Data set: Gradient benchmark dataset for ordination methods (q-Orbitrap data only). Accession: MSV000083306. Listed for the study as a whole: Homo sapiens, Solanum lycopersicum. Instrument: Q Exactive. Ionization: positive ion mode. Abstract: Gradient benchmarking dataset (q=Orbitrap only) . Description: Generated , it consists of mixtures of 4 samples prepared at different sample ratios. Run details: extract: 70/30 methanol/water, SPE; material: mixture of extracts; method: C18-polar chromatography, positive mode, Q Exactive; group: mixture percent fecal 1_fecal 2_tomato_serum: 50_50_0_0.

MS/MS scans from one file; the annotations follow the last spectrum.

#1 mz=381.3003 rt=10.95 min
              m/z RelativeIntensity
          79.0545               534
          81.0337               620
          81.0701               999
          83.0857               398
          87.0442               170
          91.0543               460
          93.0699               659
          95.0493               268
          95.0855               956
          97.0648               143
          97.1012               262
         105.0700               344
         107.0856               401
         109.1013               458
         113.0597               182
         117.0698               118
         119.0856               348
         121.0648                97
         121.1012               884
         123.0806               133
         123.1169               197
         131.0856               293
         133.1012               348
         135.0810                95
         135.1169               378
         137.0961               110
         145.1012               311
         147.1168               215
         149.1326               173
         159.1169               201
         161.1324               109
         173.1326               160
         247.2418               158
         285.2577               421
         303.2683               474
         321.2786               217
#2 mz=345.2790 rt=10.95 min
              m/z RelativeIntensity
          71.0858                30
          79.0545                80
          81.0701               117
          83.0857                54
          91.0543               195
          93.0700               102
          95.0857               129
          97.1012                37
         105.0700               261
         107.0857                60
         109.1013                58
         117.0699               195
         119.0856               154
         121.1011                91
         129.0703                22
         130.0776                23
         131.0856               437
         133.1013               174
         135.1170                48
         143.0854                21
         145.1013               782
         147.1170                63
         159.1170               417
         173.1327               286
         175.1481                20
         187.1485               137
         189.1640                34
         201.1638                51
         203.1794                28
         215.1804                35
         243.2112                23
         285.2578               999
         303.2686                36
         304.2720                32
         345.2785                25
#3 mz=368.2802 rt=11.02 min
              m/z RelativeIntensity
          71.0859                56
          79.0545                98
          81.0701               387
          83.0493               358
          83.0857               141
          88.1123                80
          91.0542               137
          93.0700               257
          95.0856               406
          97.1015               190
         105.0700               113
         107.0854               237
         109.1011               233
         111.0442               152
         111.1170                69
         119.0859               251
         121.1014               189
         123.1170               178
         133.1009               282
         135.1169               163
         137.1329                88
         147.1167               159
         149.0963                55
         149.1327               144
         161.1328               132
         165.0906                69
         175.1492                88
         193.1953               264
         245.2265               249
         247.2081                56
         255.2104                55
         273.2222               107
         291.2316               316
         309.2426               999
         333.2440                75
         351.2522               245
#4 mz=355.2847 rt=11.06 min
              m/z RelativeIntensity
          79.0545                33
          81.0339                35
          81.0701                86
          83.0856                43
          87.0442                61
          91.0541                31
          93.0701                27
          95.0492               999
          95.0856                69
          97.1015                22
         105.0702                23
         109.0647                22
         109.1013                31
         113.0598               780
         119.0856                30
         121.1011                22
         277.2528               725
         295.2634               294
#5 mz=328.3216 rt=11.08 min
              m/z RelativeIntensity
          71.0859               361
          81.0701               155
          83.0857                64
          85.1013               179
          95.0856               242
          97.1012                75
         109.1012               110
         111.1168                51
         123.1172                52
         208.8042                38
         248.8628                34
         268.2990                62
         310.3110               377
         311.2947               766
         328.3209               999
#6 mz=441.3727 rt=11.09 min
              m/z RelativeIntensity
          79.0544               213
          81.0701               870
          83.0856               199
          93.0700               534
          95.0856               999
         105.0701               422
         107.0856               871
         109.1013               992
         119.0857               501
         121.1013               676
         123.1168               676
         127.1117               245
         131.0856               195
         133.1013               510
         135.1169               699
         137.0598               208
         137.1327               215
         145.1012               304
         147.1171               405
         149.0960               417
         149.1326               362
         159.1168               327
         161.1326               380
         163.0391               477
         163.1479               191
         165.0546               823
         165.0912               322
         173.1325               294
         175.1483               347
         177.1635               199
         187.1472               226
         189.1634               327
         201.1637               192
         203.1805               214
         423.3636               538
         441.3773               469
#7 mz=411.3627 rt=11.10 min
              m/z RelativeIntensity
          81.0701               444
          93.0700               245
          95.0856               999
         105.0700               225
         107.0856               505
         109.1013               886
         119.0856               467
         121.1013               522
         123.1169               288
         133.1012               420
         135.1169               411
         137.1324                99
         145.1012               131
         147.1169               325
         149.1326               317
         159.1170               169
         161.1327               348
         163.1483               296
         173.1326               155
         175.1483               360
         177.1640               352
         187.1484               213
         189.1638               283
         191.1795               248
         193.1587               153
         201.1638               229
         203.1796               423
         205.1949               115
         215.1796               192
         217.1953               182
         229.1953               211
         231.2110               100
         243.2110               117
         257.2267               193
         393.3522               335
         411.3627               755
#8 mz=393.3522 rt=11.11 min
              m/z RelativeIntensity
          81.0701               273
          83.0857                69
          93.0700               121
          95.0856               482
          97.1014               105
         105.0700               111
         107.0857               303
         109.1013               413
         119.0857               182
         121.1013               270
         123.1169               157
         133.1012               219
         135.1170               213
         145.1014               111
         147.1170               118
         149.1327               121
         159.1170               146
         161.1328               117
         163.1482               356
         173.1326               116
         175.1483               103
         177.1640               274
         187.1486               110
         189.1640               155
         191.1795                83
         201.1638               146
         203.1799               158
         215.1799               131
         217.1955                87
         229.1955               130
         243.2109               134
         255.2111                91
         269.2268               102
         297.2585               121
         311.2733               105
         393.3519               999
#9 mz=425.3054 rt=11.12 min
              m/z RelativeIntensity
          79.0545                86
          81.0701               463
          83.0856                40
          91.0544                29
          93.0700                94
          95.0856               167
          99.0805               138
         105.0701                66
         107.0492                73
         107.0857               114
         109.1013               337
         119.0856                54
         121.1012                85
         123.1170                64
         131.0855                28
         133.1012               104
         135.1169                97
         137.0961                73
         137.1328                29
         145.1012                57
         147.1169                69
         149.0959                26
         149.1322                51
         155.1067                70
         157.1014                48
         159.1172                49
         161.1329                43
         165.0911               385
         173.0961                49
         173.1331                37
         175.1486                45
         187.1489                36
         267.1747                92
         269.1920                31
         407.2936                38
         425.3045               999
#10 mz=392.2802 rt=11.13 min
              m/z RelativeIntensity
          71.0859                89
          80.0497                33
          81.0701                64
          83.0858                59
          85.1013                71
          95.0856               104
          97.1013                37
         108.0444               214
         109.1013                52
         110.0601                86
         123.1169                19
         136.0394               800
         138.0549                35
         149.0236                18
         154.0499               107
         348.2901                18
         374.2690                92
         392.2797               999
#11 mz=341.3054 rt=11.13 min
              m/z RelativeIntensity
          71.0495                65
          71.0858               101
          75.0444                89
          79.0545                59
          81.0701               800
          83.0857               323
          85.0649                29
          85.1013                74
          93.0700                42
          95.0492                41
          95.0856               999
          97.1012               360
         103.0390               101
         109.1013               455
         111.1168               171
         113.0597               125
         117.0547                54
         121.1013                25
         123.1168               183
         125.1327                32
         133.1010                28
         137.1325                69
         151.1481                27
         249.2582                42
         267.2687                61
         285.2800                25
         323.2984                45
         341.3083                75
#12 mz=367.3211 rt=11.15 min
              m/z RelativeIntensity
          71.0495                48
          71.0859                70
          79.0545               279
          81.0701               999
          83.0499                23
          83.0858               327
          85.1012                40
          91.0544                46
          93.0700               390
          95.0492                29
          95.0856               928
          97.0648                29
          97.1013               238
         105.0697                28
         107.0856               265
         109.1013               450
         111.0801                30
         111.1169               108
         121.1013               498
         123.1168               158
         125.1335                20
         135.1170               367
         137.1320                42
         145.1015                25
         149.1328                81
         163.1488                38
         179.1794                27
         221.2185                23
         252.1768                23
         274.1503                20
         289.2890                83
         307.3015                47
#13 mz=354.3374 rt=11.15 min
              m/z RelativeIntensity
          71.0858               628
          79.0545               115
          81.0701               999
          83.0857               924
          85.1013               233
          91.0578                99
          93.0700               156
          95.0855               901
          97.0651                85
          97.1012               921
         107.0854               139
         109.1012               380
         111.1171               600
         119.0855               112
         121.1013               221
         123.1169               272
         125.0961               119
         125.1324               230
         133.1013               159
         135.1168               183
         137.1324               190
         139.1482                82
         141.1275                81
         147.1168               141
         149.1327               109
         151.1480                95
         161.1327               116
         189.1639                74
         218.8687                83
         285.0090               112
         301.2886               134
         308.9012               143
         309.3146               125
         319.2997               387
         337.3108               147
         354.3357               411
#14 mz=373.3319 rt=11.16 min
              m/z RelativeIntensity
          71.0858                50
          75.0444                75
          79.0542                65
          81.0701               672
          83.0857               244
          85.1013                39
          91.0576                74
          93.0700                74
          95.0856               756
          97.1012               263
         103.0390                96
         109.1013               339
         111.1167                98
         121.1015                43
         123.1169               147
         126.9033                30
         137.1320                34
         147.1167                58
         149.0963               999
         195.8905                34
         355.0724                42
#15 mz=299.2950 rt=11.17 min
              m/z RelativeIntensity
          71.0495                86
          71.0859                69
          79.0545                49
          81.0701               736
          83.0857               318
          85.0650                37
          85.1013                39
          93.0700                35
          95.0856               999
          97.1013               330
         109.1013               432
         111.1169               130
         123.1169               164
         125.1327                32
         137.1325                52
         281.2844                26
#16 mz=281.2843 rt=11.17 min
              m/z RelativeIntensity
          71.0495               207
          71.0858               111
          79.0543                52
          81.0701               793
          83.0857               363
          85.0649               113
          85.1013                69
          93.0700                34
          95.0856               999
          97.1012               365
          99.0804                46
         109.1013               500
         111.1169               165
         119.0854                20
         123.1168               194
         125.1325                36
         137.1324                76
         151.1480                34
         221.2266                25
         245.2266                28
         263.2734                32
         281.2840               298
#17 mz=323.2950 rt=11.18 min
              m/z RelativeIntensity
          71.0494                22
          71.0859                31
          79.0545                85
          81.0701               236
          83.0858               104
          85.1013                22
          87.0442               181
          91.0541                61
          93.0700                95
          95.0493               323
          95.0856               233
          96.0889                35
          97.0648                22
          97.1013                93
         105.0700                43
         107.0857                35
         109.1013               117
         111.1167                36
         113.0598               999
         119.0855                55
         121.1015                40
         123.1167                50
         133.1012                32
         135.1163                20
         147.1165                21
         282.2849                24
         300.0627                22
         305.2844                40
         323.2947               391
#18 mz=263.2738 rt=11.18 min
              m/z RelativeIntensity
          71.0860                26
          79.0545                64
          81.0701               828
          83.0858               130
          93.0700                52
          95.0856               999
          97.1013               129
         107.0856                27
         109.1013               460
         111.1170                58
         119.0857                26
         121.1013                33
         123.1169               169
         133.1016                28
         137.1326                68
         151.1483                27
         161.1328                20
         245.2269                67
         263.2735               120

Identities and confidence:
1 (381.3003): Ion C23H41O4+, likely [M+H]+ of C23H40O4; structure open.
2 (345.2790): Composition C23H37O2+; not identified further. Confidence 0.99.
3 (368.2802): Composition C21H38NO4+; not identified further. Confidence 1.00.
4 (355.2847): Ion C21H39O4+, likely [M+H]+ of C21H38O4; structure open.
Possible structures for C21H38O4 [M+H]+ (probability): Persenone B, CCCCCCCCCCCCCC=CC(=O)CC(O)COC(C)=O 0.21; [(2R,3R,4R)-2-methyl-5-oxo-4-tetradecyloxolan-3-yl] acetate, CCCCCCCCCCCCCCC1C(=O)OC(C)C1OC(C)=O 0.04; 7-(2-hydroxytetradecyl)-2,6-dioxabicyclo[3.3.1]nonan-3-one, CCCCCCCCCCCCC(O)CC1CC2CC(CC(=O)O2)O1 0.03; something else 0.72
5 (328.3216): [M+H]+ of C20H41NO2: NAE 18:0, CCCCCCCCCCCCCCCCCC(=O)NCCO, or an isomer much like it. Class: Organonitrogen compounds.
Possible structures for C20H41NO2 [M+H]+ (probability): NAE 18:0, CCCCCCCCCCCCCCCCCC(=O)NCCO 0.40; something else 0.60
6 (441.3727): Composition C30H49O2+; not identified further. Class: Prenol lipids.
7 (411.3627): Composition C29H47O+; not identified further. Class: Prenol lipids.
8 (393.3522): Tentative composition C29H45+. Confidence 0.86.
9 (425.3054): Composition C28H41O3+; not identified further. Confidence 1.00.
10 (392.2802): Composition C23H38NO4+; not identified further. Class: Benzene and substituted derivatives. Confidence 1.00.
11 (341.3054): Level 3: related to the [M+H]+ ion of N-Stearoylglycine, CCCCCCCCCCCCCCCCCC(=O)NCC(=O)O, with +CH -N (-0.9952 Da). Likely C21H40O3, observed as [M+H]+. Treat the relationship as a lead only.
12 (367.3211): Composition C23H43O3+; not identified further. Confidence 0.99.
13 (354.3374): Composition C22H44NO2+; not identified further.
14 (373.3319): Ion C22H45O4+, likely [M+H]+ of C22H44O4; structure open. Confidence 0.97.
Possible structures for C22H44O4 [M+H]+ (probability): 3-[(Z,2R)-2-hydroxynonadec-4-enoxy]propane-1,2-diol, CCCCCCCCCCCCCCC=CCC(O)COCC(O)CO 0.15; 3-(2-methoxyoctadec-4-enoxy)propane-1,2-diol, CCCCCCCCCCCCCC=CCC(COCC(O)CO)OC 0.12; something else 0.73
15 (299.2950): Ion C19H39O2+, likely [M+H]+ of C19H38O2; structure open.
Possible structures for C19H38O2 [M+H]+ (probability): nonadec-10-ene-1,2-diol, CCCCCCCCC=CCCCCCCCC(O)CO 0.07; 10-hydroxynonadecan-2-one, CCCCCCCCCC(O)CCCCCCCC(C)=O 0.05; something else 0.88
16 (281.2843): Composition C19H37O+; not identified further.
17 (323.2950): Ion C21H39O2+, likely [M+H]+ of C21H38O2; structure open.
Possible structures for C21H38O2 [M+H]+ (probability): pentadecyl (2E,4E)-hexa-2,4-dienoate, CC=CC=CC(=O)OCCCCCCCCCCCCCCC 0.18; something else 0.82
18 (263.2738): Composition C19H35+; not identified further. Confidence 0.99.
